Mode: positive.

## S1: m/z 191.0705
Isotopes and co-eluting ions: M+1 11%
high [>50%]	119.049 [C8H7O+],132.058,133.029 [C8H5O2+],148.052,163.075 [C10H11O2+]
mid [15-50%]	102.047,103.054 [C8H7+],105.034 [C7H5O+],117.033 [C8H5O+],118.041,120.058,131.049 [C9H7O+],147.045 [C9H7O2+],160.051,191.069 [C11H11O3+ precursor]
low [<15%]	105.069 [C8H9+],107.052,116.061,130.041,133.061,154.079,164.078
Call: Ion formula C11H11O3+; adduct and structure open. Observed at 3.2 min. Energy setting: 15.

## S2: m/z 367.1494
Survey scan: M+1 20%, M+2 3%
high [>50%]	144.081 [C10H10N+],156.081 [C11H10N+],168.081 [C12H10N+],170.061 [C11H8NO+],182.060 [C12H8NO+],184.076 [C12H10NO+],230.082 [C13H12NO3+]
mid [15-50%]	129.070 [C10H9+],130.066 [C9H8N+],132.081 [C9H10N+],143.073,146.061 [C9H8NO+],154.065,158.097 [C11H12N+],160.076 [C10H10NO+],166.066 [C12H8N+],167.073,183.066,188.071 [C11H10NO2+],202.086 [C12H12NO2+],212.071,229.096 [C13H13N2O2+]
Call: Formula C17H22N2O7, ion [M+H]+. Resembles 1-beta-D-Glucopyranosyl-L-tryptophan (NC(Cc1cn(C2OC(CO)C(O)C(O)C2O)c2ccccc12)C(=O)O) but not peak for peak; possibly an isomer. Observed at 1.7 min. Energy setting: 15.

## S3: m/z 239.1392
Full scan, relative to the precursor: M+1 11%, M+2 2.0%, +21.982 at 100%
high [>50%]	134.097 [C9H12N+]
low [<15%]	104.055,105.072,106.065,108.087,110.073,111.892,115.056,117.070 [C9H9+],119.073,119.089,123.080 [C8H11O+],125.165,131.836,135.100,136.830,159.066,160.988,161.132,173.977,186.184,197.129
Call: Likely formula C12H18N2O3 ([M+H]+, ion C12H19N2O3+). Class: Carboxylic acids and derivatives. Observed at 4.2 min. Energy setting: 15.
Candidates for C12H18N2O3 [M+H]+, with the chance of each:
- CC(=O)NC(CCCCn1cccc1)C(=O)O (in silico), p=0.21
- not listed, p=0.79

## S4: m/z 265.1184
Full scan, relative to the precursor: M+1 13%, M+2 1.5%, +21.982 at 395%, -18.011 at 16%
high [>50%]	130.051 [C5H8NO3+ from *C(CCC(N)=O)C(=O)O]
low [<15%]	129.067 [C5H9N2O2+],131.054,136.076 [C8H10NO+ from *NC(=O)Cc1ccccc1],147.077
Call: Phenylacetylglutamine, NC(=O)CCC(NC(=O)Cc1ccccc1)C(=O)O; C13H16N2O4, [M+H]+. No standard was run. Class: Carboxylic acids and derivatives. Observed at 2.3 min. Energy setting: 15.
Candidates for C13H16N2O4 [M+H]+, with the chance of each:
- Phenylacetylglutamine, NC(=O)CCC(NC(=O)Cc1ccccc1)C(=O)O, p=0.94
- not listed, p=0.06

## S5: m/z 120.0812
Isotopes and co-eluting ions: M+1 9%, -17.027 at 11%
high [>50%]	103.054 [C8H7+]
mid [15-50%]	120.080 [C8H10N+ precursor]
low [<15%]	104.058,118.054,118.062,120.084
Call: Ion formula C8H10N+; adduct and structure open. Observed at 1.4 min. Energy setting: 15.

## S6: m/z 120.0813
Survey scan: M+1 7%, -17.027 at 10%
high [>50%]	103.055 [C8H7+]
mid [15-50%]	120.081 [C8H10N+ precursor]
low [<15%]	102.052,103.115,104.059,105.064,118.066
Call: Ion formula C8H10N+; adduct and structure open. Observed at 1.8 min. Energy setting: 15.

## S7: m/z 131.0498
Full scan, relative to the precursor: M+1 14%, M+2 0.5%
high [>50%]	103.055 [C8H7+]
mid [15-50%]	104.058
low [<15%]	102.046,131.051 [C9H7O+ precursor]
Call: Ion formula C9H7O+; adduct and structure open. Observed at 3.8 min. Energy setting: 15.
Candidates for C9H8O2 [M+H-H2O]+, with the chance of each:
- Cinnamic acid, O=C(O)C=Cc1ccccc1, p=0.20
- not listed, p=0.80

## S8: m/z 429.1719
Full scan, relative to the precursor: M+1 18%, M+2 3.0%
high [>50%]	253.141 [C12H22NaO4+]
low [<15%]	254.144,429.171 [C18H30NaO10+ precursor]
Call: Ion formula C18H30NaO10+; adduct and structure open. Observed at 4.4 min. Energy setting: 15.

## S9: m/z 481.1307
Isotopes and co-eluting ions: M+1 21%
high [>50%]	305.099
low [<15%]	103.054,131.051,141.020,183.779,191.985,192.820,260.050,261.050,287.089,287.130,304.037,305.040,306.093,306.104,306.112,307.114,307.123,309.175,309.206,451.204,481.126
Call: Unassigned. Observed at 3.8 min. Energy setting: 15.

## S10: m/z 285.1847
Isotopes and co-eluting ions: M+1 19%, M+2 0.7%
high [>50%]	131.085 [C10H11+],141.070 [C11H9+],155.086 [C12H11+],169.102 [C13H13+],183.117 [C14H15+],239.179 [C18H23+]
mid [15-50%]	105.070 [C8H9+],117.070 [C9H9+],128.063,129.071 [C10H9+],142.078,143.086 [C11H11+],145.101 [C11H13+],157.102 [C12H13+],159.117 [C12H15+],165.070,167.086 [C13H11+],168.093,181.101 [C14H13+],197.133 [C15H17+],211.148 [C16H19+],285.185 [C19H25O2+ precursor]
Call: Ion formula C19H25O2+; adduct and structure open. Observed at 2.8 min. Energy setting: 15.

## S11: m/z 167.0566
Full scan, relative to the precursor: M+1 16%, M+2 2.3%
high [>50%]	124.051 [C5H6N3O+]
mid [15-50%]	110.036 [C4H4N3O+],150.030 [C6H4N3O2+],167.057 [C6H7N4O2+ precursor]
low [<15%]	103.055,107.035,109.047,109.934,111.036,115.053,119.072,120.082,122.034,123.055,125.056,125.920,136.144,148.037,149.048,150.033,152.069,156.067
Call: Likely formula C6H6N4O2 ([M+H]+, ion C6H7N4O2+). Observed at 1.6 min. Energy setting: 15.

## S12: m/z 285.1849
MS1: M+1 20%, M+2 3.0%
high [>50%]	129.070 [C10H9+],141.071 [C11H9+],143.086 [C11H11+],155.086 [C12H11+],169.102 [C13H13+],183.117 [C14H15+],239.180 [C18H23+]
mid [15-50%]	105.071 [C8H9+],117.070 [C9H9+],119.086 [C9H11+],128.063,131.086 [C10H11+],142.077,145.101 [C11H13+],153.071 [C12H9+],159.117 [C12H15+],165.071,167.086 [C13H11+],181.103 [C14H13+],185.133 [C14H17+],197.133 [C15H17+],285.185 [C19H25O2+ precursor]
Call: Ion formula C19H25O2+; adduct and structure open. Observed at 4.7 min. Energy setting: 15.

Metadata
Mass spectrometer: Waters SYNAPT G2-S
